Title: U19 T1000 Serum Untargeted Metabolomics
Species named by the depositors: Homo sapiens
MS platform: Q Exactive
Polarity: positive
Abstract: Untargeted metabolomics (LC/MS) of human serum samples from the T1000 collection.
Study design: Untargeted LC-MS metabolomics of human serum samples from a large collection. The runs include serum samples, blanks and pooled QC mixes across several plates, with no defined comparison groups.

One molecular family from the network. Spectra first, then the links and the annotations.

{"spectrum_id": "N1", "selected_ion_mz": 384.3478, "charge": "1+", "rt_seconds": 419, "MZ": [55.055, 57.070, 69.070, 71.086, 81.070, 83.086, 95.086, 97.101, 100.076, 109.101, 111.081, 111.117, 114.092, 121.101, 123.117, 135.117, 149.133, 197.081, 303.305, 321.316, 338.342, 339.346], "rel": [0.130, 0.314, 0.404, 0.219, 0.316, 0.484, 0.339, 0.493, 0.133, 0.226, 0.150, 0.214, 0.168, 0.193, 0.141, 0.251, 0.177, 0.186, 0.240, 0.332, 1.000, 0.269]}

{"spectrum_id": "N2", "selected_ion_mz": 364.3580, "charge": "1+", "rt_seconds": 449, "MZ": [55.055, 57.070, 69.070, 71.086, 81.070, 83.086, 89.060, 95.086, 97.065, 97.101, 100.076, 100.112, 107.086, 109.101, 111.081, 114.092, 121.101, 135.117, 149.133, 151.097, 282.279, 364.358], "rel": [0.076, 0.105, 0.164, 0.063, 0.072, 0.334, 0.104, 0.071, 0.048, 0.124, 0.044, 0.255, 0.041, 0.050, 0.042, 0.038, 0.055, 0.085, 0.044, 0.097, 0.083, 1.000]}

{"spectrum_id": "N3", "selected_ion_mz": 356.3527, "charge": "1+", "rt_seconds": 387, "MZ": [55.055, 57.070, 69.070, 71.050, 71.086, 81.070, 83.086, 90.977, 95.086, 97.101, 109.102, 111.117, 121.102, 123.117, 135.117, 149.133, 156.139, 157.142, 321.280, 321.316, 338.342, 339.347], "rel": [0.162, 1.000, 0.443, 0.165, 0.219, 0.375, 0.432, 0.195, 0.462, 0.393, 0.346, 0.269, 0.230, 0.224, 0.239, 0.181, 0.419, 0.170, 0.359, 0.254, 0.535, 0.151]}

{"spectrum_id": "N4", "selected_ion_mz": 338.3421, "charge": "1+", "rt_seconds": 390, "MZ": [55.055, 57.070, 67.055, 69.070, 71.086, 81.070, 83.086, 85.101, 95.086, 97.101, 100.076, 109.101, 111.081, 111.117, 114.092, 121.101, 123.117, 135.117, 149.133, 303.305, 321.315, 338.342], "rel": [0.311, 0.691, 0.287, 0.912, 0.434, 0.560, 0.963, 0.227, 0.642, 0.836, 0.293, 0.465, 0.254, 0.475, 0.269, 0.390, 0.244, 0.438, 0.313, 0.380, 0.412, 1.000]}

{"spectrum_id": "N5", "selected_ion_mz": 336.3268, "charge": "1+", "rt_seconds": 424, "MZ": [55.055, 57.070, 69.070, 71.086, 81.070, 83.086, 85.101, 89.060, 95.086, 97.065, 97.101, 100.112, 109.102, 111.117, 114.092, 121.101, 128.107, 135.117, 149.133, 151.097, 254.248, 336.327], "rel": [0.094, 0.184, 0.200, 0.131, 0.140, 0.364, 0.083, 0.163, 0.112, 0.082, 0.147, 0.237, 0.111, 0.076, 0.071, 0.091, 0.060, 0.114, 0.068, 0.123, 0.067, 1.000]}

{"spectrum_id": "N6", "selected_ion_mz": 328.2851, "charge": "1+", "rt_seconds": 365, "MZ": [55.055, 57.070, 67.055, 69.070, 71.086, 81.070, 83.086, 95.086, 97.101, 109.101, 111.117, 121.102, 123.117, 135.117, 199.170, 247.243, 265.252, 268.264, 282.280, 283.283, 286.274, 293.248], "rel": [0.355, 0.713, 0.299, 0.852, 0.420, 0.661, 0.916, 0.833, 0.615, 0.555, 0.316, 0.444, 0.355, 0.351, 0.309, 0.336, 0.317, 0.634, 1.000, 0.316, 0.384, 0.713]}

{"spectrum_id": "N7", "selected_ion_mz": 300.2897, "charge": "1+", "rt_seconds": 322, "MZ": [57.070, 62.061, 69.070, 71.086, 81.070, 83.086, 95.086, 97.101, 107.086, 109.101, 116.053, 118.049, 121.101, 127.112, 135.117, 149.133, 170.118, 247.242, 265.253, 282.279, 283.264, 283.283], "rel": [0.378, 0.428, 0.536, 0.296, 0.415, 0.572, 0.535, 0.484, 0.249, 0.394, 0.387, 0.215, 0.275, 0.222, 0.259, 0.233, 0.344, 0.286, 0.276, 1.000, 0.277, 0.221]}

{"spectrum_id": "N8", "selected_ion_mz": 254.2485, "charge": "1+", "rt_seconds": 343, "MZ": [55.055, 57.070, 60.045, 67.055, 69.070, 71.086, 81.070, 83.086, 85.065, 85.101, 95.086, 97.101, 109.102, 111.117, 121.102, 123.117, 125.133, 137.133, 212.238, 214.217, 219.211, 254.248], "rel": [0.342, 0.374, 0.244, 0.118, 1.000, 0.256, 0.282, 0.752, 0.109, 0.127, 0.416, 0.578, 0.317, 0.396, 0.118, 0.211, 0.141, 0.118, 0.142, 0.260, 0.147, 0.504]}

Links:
N7 to N3: +56.063, +C4H8
N7 to N6: +27.995, +CO
N3 to N1: +27.995, +CO
N4 to N1: +46.006, +CH2O2
N8 to N4: +84.094, +C6H12
N5 to N4: +2.015, +H2
N4 to N2: +26.016, +C2H2

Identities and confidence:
N7: Fragments are those of a N-acylethanolamine. Mass fits NAE 16:0, C18H37NO2, as [M+H]+.
N3: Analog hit: FA 22:1 | [M+H]+ | delta +17.0265 | +H3N. Ion formula C22H46NO2+. The scaffold is a hypothesis.
N6: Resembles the [M+H]+ spectrum of FA 18:1 amide (m/z 282.2791); the precursor differs by +CH2O2. Ion C19H38NO3+, neutral C19H37NO3. Treat the relationship as a lead only.
N1: C23H46NO3+; most likely C23H45NO3 as [M+H]+. No structure assigned.
N4: Lipid FA 22:1 amide (C22H43NO, [M+H]+), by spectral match. Belongs to fatty acid amide. Possibly an in-source product of N3.
N8: The ion is C16H32NO+.
N5: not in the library; C22H41NO as [M+H]+, related to N4 by -H2. Most simply two fewer hydrogens (one more ring or double bond), position undetermined.
N2: C24H46NO+; most likely C24H45NO as [M+H]+. No structure assigned.
